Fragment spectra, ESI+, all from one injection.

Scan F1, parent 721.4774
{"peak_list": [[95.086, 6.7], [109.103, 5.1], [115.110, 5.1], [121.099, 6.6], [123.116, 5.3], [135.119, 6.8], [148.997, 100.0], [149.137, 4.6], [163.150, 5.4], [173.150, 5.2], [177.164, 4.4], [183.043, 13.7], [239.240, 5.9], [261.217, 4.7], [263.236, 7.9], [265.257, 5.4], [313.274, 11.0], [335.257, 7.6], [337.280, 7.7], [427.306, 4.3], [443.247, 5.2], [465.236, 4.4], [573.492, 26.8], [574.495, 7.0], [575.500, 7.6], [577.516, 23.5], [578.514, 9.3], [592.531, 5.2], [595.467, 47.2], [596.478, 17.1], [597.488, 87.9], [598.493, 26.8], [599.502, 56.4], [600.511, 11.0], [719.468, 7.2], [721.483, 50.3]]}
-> [M+Na]+ of C39H71O8P: CCC=CCC=CCC=CCCCCCCCC(=O)OC(COC(=O)CCCCCCCCCCCCCCC)COP(=O)(O)OCC, or an isomer much like it. Class: Glycerophospholipids. Elutes at 11.1 min.
Annotated peaks: 95.086 C7H11+; 115.110 C7H15O+; 123.116 C9H15+; 148.997 C2H7NaO4P+; 177.164 C13H21+; 261.217 C16H30NaO+; 313.274 C19H37O3+; 443.247 C21H41NaO6P+; 465.236 C23H39NaO6P+; 597.488 C37H66NaO4+; 599.502 C37H68NaO4+; 721.483 precursor
Ranked candidates for C39H71O8P [M+Na]+: CCC=CCC=CCC=CCCCCCCCC(=O)OC(COC(=O)CCCCCCCCCCCCCCC)COP(=O)(O)OCC 0.27; CCCC=CCC=CCCCCCCCC(=O)OC(COC(=O)CCCCCCCC=CCCCCCCCC)COP(=O)(O)OCC 0.04; CCC=CCC=CCC=CCCCCCCCCCC(=O)OC(COC(=O)CCCCCCCCCCCCC)COP(=O)(O)OCC 0.03; other 0.66

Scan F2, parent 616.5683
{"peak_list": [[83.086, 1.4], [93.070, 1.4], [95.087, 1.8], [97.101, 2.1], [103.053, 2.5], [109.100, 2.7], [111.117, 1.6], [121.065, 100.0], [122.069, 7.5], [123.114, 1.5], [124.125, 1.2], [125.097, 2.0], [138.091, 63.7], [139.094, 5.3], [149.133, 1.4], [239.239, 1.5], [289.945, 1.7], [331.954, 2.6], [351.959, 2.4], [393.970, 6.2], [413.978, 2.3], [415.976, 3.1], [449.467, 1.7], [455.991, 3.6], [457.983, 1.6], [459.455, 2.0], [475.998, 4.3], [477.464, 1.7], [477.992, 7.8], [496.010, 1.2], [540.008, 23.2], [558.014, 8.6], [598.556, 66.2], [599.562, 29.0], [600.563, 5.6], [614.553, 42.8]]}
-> Ion C40H74NO3+; neutral C40H73NO3, RDBE 5; structure open. Elutes at 11.2 min.
Annotated peaks: 121.065 C8H9O+; 138.091 C8H12NO+; 598.556 C40H72NO2+ (H2O lost)

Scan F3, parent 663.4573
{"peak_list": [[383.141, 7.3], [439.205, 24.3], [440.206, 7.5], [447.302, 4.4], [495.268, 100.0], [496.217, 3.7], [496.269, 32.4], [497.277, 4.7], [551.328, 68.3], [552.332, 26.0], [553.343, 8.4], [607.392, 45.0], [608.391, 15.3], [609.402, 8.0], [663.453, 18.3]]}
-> Putatively Tris(2,4-di-tert-butylphenyl)phosphate (C42H63O4P, [M+H]+): CC(C)(C)c1ccc(OP(=O)(Oc2ccc(C(C)(C)C)cc2C(C)(C)C)Oc2ccc(C(C)(C)C)cc2C(C)(C)C)c(C(C)(C)C)c1 Stereochemistry is not determined. Class: Organic acids and derivatives > Organic phosphoric acids and derivatives. Elutes at 11.9 min.
Annotated peaks: 383.141 C22H24O4P+; 439.205 C26H32O4P+; 495.268 C30H40O4P+; 497.277 C30H42O4P+; 551.328 C34H48O4P+; 607.392 C38H56O4P+ (C4H8 lost); 609.402 C38H58O4P+ (C4H6 lost); 663.453 precursor

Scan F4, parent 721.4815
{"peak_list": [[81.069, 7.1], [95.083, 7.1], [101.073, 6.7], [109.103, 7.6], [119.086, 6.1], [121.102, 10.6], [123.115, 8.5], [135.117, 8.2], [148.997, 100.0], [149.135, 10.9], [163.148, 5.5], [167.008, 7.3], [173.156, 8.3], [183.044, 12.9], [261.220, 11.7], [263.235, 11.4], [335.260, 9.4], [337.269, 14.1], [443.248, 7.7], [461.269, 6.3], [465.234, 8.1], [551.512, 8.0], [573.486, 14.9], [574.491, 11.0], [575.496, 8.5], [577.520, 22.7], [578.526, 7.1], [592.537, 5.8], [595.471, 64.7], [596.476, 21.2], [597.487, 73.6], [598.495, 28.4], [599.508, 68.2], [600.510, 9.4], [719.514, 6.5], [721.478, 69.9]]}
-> [M+Na]+ of C39H71O8P: CCC=CCC=CCC=CCCCCCCCC(=O)OC(COC(=O)CCCCCCCCCCCCCCC)COP(=O)(O)OCC, or an isomer much like it. Class: Glycerophospholipids. Elutes at 11.1 min.
Annotated peaks: 81.069 C6H9+; 109.103 C8H13+; 119.086 C9H11+; 121.102 C9H13+; 135.117 C10H15+; 148.997 C2H7NaO4P+; 163.148 C12H19+; 167.008 C2H9NaO5P+; 183.044 C12H7O2+; 335.260 C21H35O3+; 443.248 C21H41NaO6P+; 461.269 C23H42O7P+; 465.234 C23H39NaO6P+; 551.512 C37H68NaO+; 597.487 C37H66NaO4+; 721.478 precursor
Ranked candidates for C39H71O8P [M+Na]+: CCC=CCC=CCC=CCCCCCCCC(=O)OC(COC(=O)CCCCCCCCCCCCCCC)COP(=O)(O)OCC 0.28; CCCC=CCC=CCCCCCCCC(=O)OC(COC(=O)CCCCCCCC=CCCCCCCCC)COP(=O)(O)OCC 0.04; CCC=CCC=CCC=CCCCCCCCCCC(=O)OC(COC(=O)CCCCCCCCCCCCC)COP(=O)(O)OCC 0.03; other 0.65

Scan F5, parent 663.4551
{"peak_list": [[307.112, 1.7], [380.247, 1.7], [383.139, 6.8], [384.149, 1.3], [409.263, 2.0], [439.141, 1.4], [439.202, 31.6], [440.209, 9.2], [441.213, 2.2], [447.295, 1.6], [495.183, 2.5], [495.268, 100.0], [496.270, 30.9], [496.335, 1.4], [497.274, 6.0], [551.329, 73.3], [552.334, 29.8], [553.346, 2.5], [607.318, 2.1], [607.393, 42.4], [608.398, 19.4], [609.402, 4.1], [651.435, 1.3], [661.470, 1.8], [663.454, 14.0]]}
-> Tris(2,4-di-tert-butylphenyl)phosphate, C42H63O4P, [M+H]+, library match (level 2). SMILES CC(C)(C)c1ccc(OP(=O)(Oc2ccc(C(C)(C)C)cc2C(C)(C)C)Oc2ccc(C(C)(C)C)cc2C(C)(C)C)c(C(C)(C)C)c1. Compound class: Organic acids and derivatives / Organic phosphoric acids and derivatives. Elutes at 11.9 min.
Annotated peaks: 383.139 C22H24O4P+; 439.202 C26H32O4P+; 495.268 C30H40O4P+; 551.329 C34H48O4P+; 607.393 C38H56O4P+ (C4H8 lost); 663.454 precursor

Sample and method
Source given for the study: food metagenome
Mass spectrometer: maXis
Extract: ethanol-water (19:1)
Material: Green_garlic_tops
Setting: solid material, frozen
Method: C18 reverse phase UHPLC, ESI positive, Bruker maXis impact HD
Food category: food_source_plant
Study: GFOP - Food - Beverage - Data set 1
